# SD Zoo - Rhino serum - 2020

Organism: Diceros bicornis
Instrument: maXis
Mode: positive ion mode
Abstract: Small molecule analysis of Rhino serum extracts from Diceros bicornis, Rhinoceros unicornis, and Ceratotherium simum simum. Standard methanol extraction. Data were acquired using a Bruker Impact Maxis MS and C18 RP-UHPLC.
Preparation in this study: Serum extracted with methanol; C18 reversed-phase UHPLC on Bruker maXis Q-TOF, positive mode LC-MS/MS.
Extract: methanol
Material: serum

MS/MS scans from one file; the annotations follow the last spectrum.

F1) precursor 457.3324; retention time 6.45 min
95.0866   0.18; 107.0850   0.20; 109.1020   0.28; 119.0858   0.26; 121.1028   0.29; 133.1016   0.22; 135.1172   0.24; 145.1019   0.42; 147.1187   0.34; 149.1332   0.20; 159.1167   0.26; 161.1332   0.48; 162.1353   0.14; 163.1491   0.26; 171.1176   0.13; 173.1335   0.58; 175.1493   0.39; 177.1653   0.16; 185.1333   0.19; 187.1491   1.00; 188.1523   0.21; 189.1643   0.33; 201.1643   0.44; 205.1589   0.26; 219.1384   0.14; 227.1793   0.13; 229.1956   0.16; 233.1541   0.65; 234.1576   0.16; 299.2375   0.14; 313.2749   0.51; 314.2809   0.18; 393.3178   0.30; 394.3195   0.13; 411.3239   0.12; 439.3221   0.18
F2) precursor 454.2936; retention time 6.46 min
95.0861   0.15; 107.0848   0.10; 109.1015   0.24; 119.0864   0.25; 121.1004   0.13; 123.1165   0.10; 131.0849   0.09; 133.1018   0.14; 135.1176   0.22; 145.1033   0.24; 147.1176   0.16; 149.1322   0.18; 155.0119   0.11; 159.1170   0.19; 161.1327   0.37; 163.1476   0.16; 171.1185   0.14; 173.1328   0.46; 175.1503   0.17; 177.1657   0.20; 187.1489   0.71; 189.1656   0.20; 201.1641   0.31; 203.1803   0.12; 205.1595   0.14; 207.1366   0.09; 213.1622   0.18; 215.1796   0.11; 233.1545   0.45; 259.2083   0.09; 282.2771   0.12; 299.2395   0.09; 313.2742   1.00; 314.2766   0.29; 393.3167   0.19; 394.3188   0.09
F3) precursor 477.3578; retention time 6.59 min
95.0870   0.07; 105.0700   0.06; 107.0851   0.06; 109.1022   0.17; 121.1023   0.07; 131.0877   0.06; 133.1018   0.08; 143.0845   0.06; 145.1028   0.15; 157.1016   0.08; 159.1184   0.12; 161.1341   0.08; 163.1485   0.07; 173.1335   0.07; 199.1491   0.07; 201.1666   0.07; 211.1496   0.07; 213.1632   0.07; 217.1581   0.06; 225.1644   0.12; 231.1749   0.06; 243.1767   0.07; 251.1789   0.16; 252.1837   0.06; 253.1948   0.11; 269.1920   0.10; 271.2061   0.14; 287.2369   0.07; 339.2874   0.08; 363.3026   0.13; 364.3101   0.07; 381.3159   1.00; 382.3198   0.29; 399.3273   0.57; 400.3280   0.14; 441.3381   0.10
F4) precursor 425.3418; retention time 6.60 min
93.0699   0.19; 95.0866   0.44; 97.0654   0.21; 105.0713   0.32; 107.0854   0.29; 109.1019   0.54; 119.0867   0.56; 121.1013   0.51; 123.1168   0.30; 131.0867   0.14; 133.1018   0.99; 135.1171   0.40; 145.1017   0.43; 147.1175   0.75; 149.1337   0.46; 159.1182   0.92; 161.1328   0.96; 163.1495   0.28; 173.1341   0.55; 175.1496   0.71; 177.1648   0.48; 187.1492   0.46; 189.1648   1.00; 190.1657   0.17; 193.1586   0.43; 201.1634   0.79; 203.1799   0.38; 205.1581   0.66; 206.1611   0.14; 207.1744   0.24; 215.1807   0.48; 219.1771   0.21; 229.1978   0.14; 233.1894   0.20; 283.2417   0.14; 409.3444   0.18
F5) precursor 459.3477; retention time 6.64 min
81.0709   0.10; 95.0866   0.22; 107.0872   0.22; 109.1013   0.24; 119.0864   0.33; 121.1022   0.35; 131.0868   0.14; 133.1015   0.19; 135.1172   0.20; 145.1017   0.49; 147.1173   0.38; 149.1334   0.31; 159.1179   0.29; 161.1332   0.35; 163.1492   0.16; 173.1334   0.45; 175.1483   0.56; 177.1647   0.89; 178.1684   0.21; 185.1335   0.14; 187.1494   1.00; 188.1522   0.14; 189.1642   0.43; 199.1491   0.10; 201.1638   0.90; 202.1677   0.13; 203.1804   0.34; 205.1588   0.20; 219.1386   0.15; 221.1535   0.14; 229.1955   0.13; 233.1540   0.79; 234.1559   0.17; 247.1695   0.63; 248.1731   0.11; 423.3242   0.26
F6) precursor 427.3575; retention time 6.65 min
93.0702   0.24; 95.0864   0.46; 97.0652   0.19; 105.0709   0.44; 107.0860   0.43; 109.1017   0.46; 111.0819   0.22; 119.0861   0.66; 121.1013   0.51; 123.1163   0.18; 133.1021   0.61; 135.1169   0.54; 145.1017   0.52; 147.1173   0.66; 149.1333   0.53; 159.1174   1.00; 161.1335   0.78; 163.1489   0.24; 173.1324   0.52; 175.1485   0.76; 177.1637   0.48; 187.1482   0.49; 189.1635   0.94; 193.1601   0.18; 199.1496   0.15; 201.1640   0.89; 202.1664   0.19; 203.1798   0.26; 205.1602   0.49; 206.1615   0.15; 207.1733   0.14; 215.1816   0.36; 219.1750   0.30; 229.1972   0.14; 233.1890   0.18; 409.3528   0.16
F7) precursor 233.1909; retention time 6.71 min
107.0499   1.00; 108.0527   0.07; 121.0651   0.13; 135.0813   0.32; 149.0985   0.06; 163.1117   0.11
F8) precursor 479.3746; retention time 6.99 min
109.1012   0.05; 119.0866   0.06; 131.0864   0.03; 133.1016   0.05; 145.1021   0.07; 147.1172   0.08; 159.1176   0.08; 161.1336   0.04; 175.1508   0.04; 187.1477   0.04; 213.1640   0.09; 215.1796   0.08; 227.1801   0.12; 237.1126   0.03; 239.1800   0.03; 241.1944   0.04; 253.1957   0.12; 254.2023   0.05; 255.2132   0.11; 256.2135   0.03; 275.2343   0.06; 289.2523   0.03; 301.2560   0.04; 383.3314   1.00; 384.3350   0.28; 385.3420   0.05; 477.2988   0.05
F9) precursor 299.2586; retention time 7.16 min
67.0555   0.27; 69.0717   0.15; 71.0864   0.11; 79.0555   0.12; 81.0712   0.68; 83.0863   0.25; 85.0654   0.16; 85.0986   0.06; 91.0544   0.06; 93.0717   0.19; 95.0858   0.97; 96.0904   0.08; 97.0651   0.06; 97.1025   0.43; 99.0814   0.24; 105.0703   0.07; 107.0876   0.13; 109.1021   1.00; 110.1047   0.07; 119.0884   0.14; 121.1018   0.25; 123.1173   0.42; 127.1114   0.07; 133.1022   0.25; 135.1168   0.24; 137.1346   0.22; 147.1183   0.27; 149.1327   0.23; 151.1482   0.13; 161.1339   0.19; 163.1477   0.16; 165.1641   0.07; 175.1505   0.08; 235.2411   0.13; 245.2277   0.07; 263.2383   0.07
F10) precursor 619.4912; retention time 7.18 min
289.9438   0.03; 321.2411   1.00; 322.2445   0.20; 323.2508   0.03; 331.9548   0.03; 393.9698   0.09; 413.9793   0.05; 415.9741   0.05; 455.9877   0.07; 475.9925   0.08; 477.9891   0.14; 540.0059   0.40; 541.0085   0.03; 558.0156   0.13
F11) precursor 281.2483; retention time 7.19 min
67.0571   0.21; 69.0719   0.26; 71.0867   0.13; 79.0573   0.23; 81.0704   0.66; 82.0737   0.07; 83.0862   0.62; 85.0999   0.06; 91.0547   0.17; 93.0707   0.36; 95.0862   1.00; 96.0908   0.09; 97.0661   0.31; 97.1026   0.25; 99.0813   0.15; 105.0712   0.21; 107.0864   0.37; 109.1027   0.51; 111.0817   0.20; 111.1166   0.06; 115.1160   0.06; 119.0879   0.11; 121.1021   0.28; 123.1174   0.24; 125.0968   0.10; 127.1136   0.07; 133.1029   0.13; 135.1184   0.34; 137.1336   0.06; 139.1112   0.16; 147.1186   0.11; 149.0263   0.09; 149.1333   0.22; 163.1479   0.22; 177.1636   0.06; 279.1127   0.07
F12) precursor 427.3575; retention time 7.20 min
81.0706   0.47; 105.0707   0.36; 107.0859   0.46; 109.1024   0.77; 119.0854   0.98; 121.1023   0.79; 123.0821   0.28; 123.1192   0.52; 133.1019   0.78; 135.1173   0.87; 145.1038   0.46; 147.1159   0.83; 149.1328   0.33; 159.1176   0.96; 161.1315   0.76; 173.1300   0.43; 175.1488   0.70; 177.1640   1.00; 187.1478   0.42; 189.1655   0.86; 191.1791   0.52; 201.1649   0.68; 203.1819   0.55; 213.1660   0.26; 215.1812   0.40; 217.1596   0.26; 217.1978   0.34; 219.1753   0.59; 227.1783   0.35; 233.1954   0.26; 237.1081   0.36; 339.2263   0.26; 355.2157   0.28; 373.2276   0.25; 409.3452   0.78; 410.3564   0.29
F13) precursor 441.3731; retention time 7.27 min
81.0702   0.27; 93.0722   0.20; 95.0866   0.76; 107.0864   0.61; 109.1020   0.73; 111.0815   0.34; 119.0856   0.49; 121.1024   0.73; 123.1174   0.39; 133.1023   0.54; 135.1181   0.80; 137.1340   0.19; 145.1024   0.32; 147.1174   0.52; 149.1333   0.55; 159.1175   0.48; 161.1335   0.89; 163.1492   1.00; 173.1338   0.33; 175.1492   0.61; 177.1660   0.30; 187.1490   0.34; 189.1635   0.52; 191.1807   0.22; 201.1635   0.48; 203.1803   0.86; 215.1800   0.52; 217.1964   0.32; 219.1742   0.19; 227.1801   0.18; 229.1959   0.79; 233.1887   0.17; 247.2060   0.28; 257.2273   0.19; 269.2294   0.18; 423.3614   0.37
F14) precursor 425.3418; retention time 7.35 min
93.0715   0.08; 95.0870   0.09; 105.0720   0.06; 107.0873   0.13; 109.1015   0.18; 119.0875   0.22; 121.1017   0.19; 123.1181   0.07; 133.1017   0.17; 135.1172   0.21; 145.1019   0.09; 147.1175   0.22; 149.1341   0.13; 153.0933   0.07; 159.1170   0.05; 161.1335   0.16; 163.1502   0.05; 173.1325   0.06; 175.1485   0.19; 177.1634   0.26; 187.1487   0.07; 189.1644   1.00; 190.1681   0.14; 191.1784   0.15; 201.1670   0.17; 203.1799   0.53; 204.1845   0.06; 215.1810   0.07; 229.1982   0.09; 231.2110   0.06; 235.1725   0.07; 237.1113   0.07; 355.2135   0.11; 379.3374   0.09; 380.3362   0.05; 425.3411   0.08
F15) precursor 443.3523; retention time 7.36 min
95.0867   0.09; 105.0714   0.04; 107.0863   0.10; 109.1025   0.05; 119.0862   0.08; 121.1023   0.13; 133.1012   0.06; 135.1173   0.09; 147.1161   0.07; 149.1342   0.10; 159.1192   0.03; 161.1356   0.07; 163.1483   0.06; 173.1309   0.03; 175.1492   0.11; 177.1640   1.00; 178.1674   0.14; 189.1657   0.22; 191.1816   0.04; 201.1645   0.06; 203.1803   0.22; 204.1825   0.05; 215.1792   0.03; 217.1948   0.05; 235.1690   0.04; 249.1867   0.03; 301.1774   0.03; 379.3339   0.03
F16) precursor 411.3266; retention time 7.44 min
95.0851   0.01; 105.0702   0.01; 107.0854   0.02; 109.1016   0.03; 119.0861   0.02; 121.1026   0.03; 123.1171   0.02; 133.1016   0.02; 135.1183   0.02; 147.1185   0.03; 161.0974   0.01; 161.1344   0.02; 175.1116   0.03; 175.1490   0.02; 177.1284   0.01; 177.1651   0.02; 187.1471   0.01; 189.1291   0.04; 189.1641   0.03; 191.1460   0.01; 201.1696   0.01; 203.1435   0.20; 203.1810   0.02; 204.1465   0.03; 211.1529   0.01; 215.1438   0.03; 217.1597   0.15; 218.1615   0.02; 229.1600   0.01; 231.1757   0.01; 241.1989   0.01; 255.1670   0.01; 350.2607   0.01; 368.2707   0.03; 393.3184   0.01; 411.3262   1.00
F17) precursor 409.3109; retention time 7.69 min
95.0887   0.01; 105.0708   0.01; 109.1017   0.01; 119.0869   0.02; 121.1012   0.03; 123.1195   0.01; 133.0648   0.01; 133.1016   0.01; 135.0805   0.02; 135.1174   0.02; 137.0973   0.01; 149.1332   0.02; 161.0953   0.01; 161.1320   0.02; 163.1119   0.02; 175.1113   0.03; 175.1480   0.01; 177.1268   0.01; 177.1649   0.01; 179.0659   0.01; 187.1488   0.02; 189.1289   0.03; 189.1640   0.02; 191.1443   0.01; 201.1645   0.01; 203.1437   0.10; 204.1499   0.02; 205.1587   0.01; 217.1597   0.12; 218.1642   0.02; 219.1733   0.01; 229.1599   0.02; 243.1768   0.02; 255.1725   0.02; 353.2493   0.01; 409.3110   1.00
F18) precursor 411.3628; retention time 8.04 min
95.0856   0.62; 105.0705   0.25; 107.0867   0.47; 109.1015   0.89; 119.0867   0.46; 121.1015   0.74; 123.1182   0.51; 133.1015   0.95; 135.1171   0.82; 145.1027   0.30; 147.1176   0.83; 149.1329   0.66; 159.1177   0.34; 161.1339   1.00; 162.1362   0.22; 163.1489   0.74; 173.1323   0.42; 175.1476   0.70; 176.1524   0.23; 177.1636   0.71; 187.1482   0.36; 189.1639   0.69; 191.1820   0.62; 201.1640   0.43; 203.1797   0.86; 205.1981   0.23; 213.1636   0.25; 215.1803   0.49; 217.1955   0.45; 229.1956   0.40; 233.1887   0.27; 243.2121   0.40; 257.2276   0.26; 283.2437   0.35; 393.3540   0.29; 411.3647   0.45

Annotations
F1 (457.3324): C29H45O4+; most likely C29H44O4 as [M+H]+. No structure assigned. (p = 0.82)
F2 (454.2936): Main product ions: 313.2742 C19H37O3+, 233.1545 C15H21O2+, 201.1641 C15H21+, 187.1489 C14H19+, 173.1328 C13H17+, 161.1327 C12H17+. lysophosphatidylethanolamine; LPE 16:0; C21H44NO7P; [M+H]+.
F3 (477.3578): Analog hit: 5beta-Bufol | CC(CCCC(C)(O)CO)C1CCC2C3C(O)CC4CC(O)CCC4(C)C3CC(O)C12C | [M+H-H2O]+ | delta +42.0106 | +C2H2O. That gives C29H49O5+. The scaffold is a hypothesis.
F4 (425.3418): Composition C29H45O2+; not identified further.
F5 (459.3477): C29H47O4+; most likely C29H46O4 as [M+H]+. No structure assigned.
F6 (427.3575): Composition C29H47O2+; not identified further.
F7 (233.1909): Composition C16H25O+; not identified further.
F8 (479.3746): C29H51O5+; most likely C29H50O5 as [M+H]+. No structure assigned. Class: Steroids and steroid derivatives.
Possible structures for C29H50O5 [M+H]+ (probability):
CC(=O)OC1CCC2(C)C(C1)CC(O)C1C2CC(O)C2(C)C(C(C)CCCC(C)CO)CCC12 (in silico), p=0.10
CC(=O)OC1CC2CC(O)CCC2(C)C2CC(O)C3(C)C(C(C)CCCC(C)CO)CCC3C12 (in silico), p=0.09
something else, p=0.81
F9 (299.2586): Fragments: 123.1173 C9H15+, 109.1021 C8H13+, 97.1025 C7H13+, 95.0858 C7H11+, 81.0712 C6H9+, 67.0555 C5H7+. Level 3: related to FA 18:2;O, with +H2 (+2.0157 Da). Ion C18H35O3+, neutral C18H34O3. Suggests two more hydrogens (a reduced form). The formula is firmer than the structure.
F10 (619.4912): Composition C36H68NaO6+; not identified further.
F11 (281.2483): Composition C18H33O2+; not identified further. Another ion of the same compound would help confirm this. (p = 0.94)
F12 (427.3575): Fragment formulas: 177.1640 C13H21+, 119.0854 C9H11+. Composition C29H47O2+; not identified further. (p = 1.00)
F13 (441.3731): Level 2: Soyaspongenol C | C30H48O2 | [M+H]+ | CC1(C)C=CC2(C)CCC3(C)C(=CCC4C5(C)CCC(O)C(C)(CO)C5CCC43C)C2C1. Class: Lipids and lipid-like molecules > Prenol lipids.
F14 (425.3418): Composition C29H45O2+; not identified further. Class: Prenol lipids.
F15 (443.3523): C29H47O3+; most likely C29H46O3 as [M+H]+. No structure assigned. Class: Prenol lipids.
F16 (411.3266): Composition C28H43O2+; not identified further.
F17 (409.3109): Peaks explained: 243.1768 C17H23O+, 217.1597 C15H21O+, 203.1437 C14H19O+, 189.1289 C13H17O+, 121.1012 C9H13+, 119.0869 C9H11+. C28H41O2+; most likely C28H40O2 as [M+H]+. No structure assigned. (p = 0.94).
Possible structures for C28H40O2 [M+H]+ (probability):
CC1CC(=O)CC2(C)C1CCC1(C)C2CC=C2C3=C(CCC(C)(C)C3=O)CCC21C, p=0.25
CC1(C)CC(=O)C2=C(C1)C1=CCC3C(C)(CCC4C(C)(C)C(=O)CCC43C)C1CC2, p=0.13
something else, p=0.62
F18 (411.3628): Assigned ions: 203.1797 C15H23+, 161.1339 C12H17+, 147.1176 C11H15+, 135.1171 C10H15+, 133.1015 C10H13+, 109.1015 C8H13+. C29H47O+; most likely C29H46O as [M+H]+. No structure assigned. Class: Prenol lipids. (p = 0.83).
Possible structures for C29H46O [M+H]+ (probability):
CC1(C)CCC2CCC3(C)C(=CCC4C5(C)CCC(=O)C(C)(C)C5CCC43C)C2C1, p=0.29
CC1CCC2(C)CCC3(C)C(=CCC4C5(C)CCC(=O)C(C)C5CCC43C)C2C1C, p=0.03
something else, p=0.68
